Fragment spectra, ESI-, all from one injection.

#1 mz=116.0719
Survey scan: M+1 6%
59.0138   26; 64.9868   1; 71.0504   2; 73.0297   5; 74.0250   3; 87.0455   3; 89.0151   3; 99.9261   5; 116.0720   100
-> The ion is C5H10NO2-. Confidence 1.00. Eluted at 398 s. Collision energy 40.
Assigned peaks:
- 59.0138 C2H3O2-
- 71.0504 C4H7O-
- 73.0297 C3H5O2-
- 74.0250 C2H4NO2-
- 87.0455 C4H7O2-
- 116.0720 C5H10NO2- (precursor)

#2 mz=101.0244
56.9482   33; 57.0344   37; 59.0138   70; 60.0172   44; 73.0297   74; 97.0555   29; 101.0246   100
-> The ion is C4H5O3-. Confidence 1.00. Eluted at 418 s. Collision energy 40.
Assigned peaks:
- 57.0344 C3H5O-
- 59.0138 C2H3O2-
- 73.0297 C3H5O2-
- 101.0246 C4H5O3- (precursor)

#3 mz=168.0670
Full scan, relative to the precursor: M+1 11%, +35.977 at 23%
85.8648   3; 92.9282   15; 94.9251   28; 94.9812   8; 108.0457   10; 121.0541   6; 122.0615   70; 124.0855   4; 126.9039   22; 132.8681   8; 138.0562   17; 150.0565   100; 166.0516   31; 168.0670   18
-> Formula C8H11NO3, ion [M-H]-. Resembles pyridoxine (Cc1ncc(CO)c(CO)c1O) but not peak for peak; possibly an isomer. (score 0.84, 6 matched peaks). Eluted at 413 s. Collision energy 40.
Assigned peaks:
- 108.0457 C6H6NO-
- 122.0615 C7H8NO-
- 138.0562 C7H8NO2-
- 150.0565 C8H8NO2-
- 168.0670 C8H10NO3- (precursor)

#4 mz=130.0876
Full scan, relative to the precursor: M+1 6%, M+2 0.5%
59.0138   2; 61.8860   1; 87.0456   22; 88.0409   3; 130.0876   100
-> The ion is C6H12NO2-. Confidence 1.00. Eluted at 410 s. Collision energy 40.
Assigned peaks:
- 59.0138 C2H3O2-
- 87.0456 C4H7O2-
- 88.0409 C3H6NO2-
- 130.0876 C6H12NO2- (precursor)

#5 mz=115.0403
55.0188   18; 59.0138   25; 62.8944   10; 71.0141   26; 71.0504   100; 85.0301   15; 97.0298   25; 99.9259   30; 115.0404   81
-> The ion is C5H7O3-. Confidence 1.00. Eluted at 405 s. Collision energy 40.
Assigned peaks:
- 55.0188 C3H3O-
- 59.0138 C2H3O2-
- 71.0141 C3H3O2-
- 71.0504 C4H7O-
- 85.0301 C4H5O2-
- 97.0298 C5H5O2-
- 115.0404 C5H7O3- (precursor)

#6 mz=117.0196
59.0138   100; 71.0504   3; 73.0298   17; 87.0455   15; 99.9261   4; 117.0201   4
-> The ion is C4H5O4-. Confidence 1.00. Eluted at 403 s. Collision energy 40.
Assigned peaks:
- 59.0138 C2H3O2-
- 73.0298 C3H5O2-
- 117.0201 C4H5O4- (precursor)

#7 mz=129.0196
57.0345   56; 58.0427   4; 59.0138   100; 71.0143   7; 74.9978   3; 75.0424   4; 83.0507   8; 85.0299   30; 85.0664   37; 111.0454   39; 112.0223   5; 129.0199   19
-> C5H5O4-; most likely C5H6O4 as [M-H]-. No structure assigned. Confidence 0.96. Eluted at 408 s. Collision energy 40.
Assigned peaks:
- 57.0345 C3H5O-
- 59.0138 C2H3O2-
- 71.0143 C3H3O2-
- 85.0299 C4H5O2-
- 129.0199 C5H5O4- (precursor)
Chance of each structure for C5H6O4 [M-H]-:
- Itaconic acid, C=C(CC(=O)O)C(=O)O (46%)
- Acetylpyruvic acid, CC(=O)CC(=O)C(=O)O (9%)
- 3-hydroxy-3-methyloxolane-2,5-dione, CC1(O)CC(=O)OC1=O (4%)
- O=C1CCC(C(=O)O)O1 (4%)
- something else (37%)

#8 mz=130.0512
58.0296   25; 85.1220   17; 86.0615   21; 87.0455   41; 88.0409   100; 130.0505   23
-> The ion is C5H8NO3-. Confidence 1.00. Eluted at 417 s. Collision energy 40.
Assigned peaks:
- 58.0296 C2H4NO-
- 86.0615 C4H8NO-
- 87.0455 C4H7O2-
- 88.0409 C3H6NO2-
- 130.0505 C5H8NO3- (precursor)

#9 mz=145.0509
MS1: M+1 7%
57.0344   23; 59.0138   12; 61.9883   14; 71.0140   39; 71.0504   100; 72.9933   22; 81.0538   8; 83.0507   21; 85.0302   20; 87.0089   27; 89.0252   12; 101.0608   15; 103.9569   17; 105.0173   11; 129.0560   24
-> The ion is C6H9O4-. Confidence 1.00. Eluted at 403 s. Collision energy 40.
Assigned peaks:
- 57.0344 C3H5O-
- 59.0138 C2H3O2-
- 71.0140 C3H3O2-
- 71.0504 C4H7O-
- 72.9933 C2HO3-
- 83.0507 C5H7O-
- 85.0302 C4H5O2-
- 87.0089 C3H3O3-
- 89.0252 C3H5O3-
- 101.0608 C5H9O2-

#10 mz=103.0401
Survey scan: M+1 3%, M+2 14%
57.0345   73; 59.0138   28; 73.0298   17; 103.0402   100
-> The ion is C4H7O3-. Confidence 1.00. Eluted at 408 s. Collision energy 40.
Assigned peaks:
- 57.0345 C3H5O-
- 59.0138 C2H3O2-
- 73.0298 C3H5O2-
- 103.0402 C4H7O3- (precursor)

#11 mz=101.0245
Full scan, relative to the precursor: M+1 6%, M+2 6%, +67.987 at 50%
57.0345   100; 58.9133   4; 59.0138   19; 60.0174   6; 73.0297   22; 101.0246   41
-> The ion is C4H5O3-. Confidence 1.00. Eluted at 395 s. Collision energy 40.
Assigned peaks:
- 57.0345 C3H5O-
- 59.0138 C2H3O2-
- 73.0297 C3H5O2-
- 101.0246 C4H5O3- (precursor)

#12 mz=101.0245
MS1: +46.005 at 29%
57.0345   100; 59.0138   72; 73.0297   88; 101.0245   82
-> The ion is C4H5O3-. Confidence 1.00. Eluted at 407 s. Collision energy 40.
Assigned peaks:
- 57.0345 C3H5O-
- 59.0138 C2H3O2-
- 73.0297 C3H5O2-
- 101.0245 C4H5O3- (precursor)

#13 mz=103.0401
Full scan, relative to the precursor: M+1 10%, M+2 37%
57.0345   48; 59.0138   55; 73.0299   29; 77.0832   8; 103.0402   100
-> The ion is C4H7O3-. Confidence 1.00. Eluted at 420 s. Collision energy 40.
Assigned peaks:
- 57.0345 C3H5O-
- 59.0138 C2H3O2-
- 73.0299 C3H5O2-
- 103.0402 C4H7O3- (precursor)

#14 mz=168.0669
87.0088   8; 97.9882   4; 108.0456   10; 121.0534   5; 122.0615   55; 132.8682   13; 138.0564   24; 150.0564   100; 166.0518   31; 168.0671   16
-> [M-H]-, C8H11NO3, Cc1ncc(CO)c(CO)c1O, pyridoxine [level 2]. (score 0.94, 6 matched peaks). Eluted at 401 s. Collision energy 40.
Assigned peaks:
- 108.0456 C6H6NO-
- 122.0615 C7H8NO-
- 138.0564 C7H8NO2-
- 150.0564 C8H8NO2-
- 168.0671 C8H10NO3- (precursor)

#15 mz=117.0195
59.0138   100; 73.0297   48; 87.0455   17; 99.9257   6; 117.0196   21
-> The ion is C4H5O4-. Confidence 1.00. Eluted at 415 s. Collision energy 40.
Assigned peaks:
- 59.0138 C2H3O2-
- 73.0297 C3H5O2-
- 117.0196 C4H5O4- (precursor)

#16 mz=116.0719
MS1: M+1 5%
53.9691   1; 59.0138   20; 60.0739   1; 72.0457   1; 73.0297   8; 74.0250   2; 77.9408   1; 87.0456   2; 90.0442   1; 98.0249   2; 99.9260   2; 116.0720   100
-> The ion is C5H10NO2-. Likely class: Carboxylic acids and derivatives. Confidence 1.00. Eluted at 410 s. Collision energy 40.
Assigned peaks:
- 59.0138 C2H3O2-
- 72.0457 C3H6NO-
- 73.0297 C3H5O2-
- 74.0250 C2H4NO2-
- 87.0456 C4H7O2-
- 116.0720 C5H10NO2- (precursor)

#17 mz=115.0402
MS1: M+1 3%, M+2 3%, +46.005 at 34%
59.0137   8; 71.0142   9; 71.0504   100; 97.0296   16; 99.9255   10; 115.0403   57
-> The ion is C5H7O3-. Confidence 1.00. Eluted at 417 s. Collision energy 40.
Assigned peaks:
- 59.0137 C2H3O2-
- 71.0142 C3H3O2-
- 71.0504 C4H7O-
- 97.0296 C5H5O2-
- 115.0403 C5H7O3- (precursor)

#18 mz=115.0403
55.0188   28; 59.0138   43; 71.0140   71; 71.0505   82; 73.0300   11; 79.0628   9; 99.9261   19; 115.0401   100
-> The ion is C5H7O3-. Confidence 1.00. Eluted at 393 s. Collision energy 40.
Assigned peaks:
- 55.0188 C3H3O-
- 59.0138 C2H3O2-
- 71.0140 C3H3O2-
- 71.0505 C4H7O-
- 73.0300 C3H5O2-
- 115.0401 C5H7O3- (precursor)

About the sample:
Organism or sample type: Mus musculus
Mass spectrometer: Thermo Q Exactive Plus Orbitrap
Preparation in this study: BMDMs extracted with cold 80:20 methanol/water; HILIC XBridge Amide column, pH 9 ammonium acetate/hydroxide and acetonitrile gradient; Q Exactive, positive/negative polarity switching, data-dependent MS2.
This injection: genotype: wild type; treatment: untreated; material: bone marrow-derived macrophages; chromatography: HILIC; XBridge Amide (100 x 4.6mm, 3.5um)
Dataset: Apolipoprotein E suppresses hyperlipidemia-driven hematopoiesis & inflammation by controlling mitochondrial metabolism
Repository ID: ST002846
